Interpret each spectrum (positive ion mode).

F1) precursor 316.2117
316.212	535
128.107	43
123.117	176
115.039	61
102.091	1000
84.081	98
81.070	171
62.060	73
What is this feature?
C16H30NO5+; most likely C16H29NO5 as [M+H]+. No structure assigned. Likely class: Fatty Acyls. Estimated probability 0.90.
Fragment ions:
- 316.212 C16H30NO5+ (precursor)
- 128.107 C7H14NO+ (loss of C9H16O4)
- 123.117 C9H15+ (loss of C7H15NO5)
- 115.039 C5H7O3+
- 102.091 C5H12NO+
- 84.081 C5H10N+
- 81.070 C6H9+
- 62.060 C2H8NO+
Chance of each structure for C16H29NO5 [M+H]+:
- COC(=O)CCC(=O)OCCN1C(C)(C)CC(O)CC1(C)C, p=0.11
- CC1(C)CC(OC(=O)CCCC(=O)O)CC(C)(C)N1CCO (in silico), p=0.03
- COC(=O)CCC(=O)OC1CC(C)(C)N(CCO)C(C)(C)C1 (in silico), p=0.03
- not listed, p=0.83

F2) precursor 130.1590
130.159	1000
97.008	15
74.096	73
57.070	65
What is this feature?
Composition C8H20N+; not identified further. Likely class: Organonitrogen compounds. Estimated probability 1.00.
Fragment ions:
- 130.159 C8H20N+ (precursor)
- 74.096 C4H12N+ (loss of C4H8)
- 57.070 C4H9+ (loss of C4H11N)

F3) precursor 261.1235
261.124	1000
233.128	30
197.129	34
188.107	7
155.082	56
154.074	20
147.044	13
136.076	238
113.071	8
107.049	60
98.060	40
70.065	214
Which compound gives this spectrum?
Neutral formula C14H16N2O3 ([M+H]+); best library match cyclo(tyrosyl-prolyl), SMILES C1CC2C(O)=NC(Cc3ccc(O)cc3)C(=O)N2C1. A positional isomer or stereoisomer could give the same spectrum. Compound class: Organic acids and derivatives > Carboxylic acids and derivatives.
Fragment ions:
- 261.124 C14H17N2O3+ (precursor)
- 233.128 C13H17N2O2+ (loss of CO)
- 188.107 C12H14NO+ (loss of C2H3NO2)
- 155.082 C7H11N2O2+ (loss of C7H6O)
- 147.044 C9H7O2+ (loss of C5H10N2O)
- 136.076 C8H10NO+ tyrosine immonium
- 113.071 C5H9N2O+ (loss of C9H8O2)
- 107.049 C7H7O+ hydroxybenzyl
- 98.060 C5H8NO+ (loss of C9H9NO2)
- 70.065 C4H8N+ pyrrolinium (proline/pyrrolidine immonium)

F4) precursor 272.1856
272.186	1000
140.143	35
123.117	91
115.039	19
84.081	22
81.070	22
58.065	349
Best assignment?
C14H26NO4+; most likely C14H25NO4 as [M+H]+. No structure assigned. Likely class: Fatty Acyls. Estimated probability 0.98.
Fragment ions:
- 272.186 C14H26NO4+ (precursor)
- 140.143 C9H18N+ (loss of C5H8O4)
- 123.117 C9H15+ (loss of C5H11NO4)
- 115.039 C5H7O3+ (loss of C9H19NO)
- 84.081 C5H10N+ (loss of C9H16O4)
- 81.070 C6H9+ (loss of C8H17NO4)
- 58.065 C3H8N+
Chance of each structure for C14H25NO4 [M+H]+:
- COC(=O)CCC(=O)OC1CC(C)(C)NC(C)(C)C1, p=0.25
- CC1(C)CC(OC(=O)CCCC(=O)O)CC(C)(C)N1, p=0.23
- CC(CC(=O)OC1CC(C)(C)NC(C)(C)C1)C(=O)O, p=0.04
- not listed, p=0.48

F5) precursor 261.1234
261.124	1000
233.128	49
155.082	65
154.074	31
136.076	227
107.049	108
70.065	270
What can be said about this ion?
cyclo(tyrosyl-prolyl), C14H16N2O3, [M+H]+, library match (level 2). SMILES N12CCCC1C(O)=NC(Cc1ccc(O)cc1)C2=O.
Fragment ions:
- 261.124 C14H17N2O3+ (precursor)
- 233.128 C13H17N2O2+ (loss of CO)
- 155.082 C7H11N2O2+ (loss of C7H6O)
- 154.074 C7H10N2O2+•
- 136.076 C8H10NO+ tyrosine immonium
- 107.049 C7H7O+ hydroxybenzyl
- 70.065 C4H8N+ pyrrolinium (proline/pyrrolidine immonium)

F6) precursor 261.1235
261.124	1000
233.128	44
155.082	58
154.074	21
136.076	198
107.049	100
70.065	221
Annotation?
[M+H]+ of cyclo(tyrosyl-prolyl) (C14H16N2O3); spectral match. O=C1C(Cc2ccc(O)cc2)N=C(O)C2CCCN12.
Fragment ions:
- 261.124 C14H17N2O3+ (precursor)
- 233.128 C13H17N2O2+ (loss of CO)
- 155.082 C7H11N2O2+ (loss of C7H6O)
- 136.076 C8H10NO+ tyrosine immonium
- 107.049 C7H7O+ hydroxybenzyl
- 70.065 C4H8N+ pyrrolinium (proline/pyrrolidine immonium)

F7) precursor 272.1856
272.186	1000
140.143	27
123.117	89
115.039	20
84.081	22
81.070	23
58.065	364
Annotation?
C14H26NO4+; most likely C14H25NO4 as [M+H]+. No structure assigned. Estimated probability 0.98.
Fragment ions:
- 272.186 C14H26NO4+ (precursor)
- 140.143 C9H18N+ (loss of C5H8O4)
- 123.117 C9H15+ (loss of C5H11NO4)
- 115.039 C5H7O3+ (loss of C9H19NO)
- 84.081 C5H10N+ (loss of C9H16O4)
- 81.070 C6H9+ (loss of C8H17NO4)
- 58.065 C3H8N+
Chance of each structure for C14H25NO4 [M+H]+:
- COC(=O)CCC(=O)OC1CC(C)(C)NC(C)(C)C1, p=0.25
- CC1(C)CC(OC(=O)CCCC(=O)O)CC(C)(C)N1, p=0.23
- CC(CC(=O)OC1CC(C)(C)NC(C)(C)C1)C(=O)O, p=0.04
- not listed, p=0.48

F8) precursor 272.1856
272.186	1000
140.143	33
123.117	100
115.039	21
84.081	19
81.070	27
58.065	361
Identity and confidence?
Composition C14H26NO4+; not identified further. Likely class: Fatty Acyls. Estimated probability 1.00.
Fragment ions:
- 272.186 C14H26NO4+ (precursor)
- 140.143 C9H18N+ (loss of C5H8O4)
- 123.117 C9H15+ (loss of C5H11NO4)
- 115.039 C5H7O3+ (loss of C9H19NO)
- 84.081 C5H10N+ (loss of C9H16O4)
- 81.070 C6H9+ (loss of C8H17NO4)
- 58.065 C3H8N+
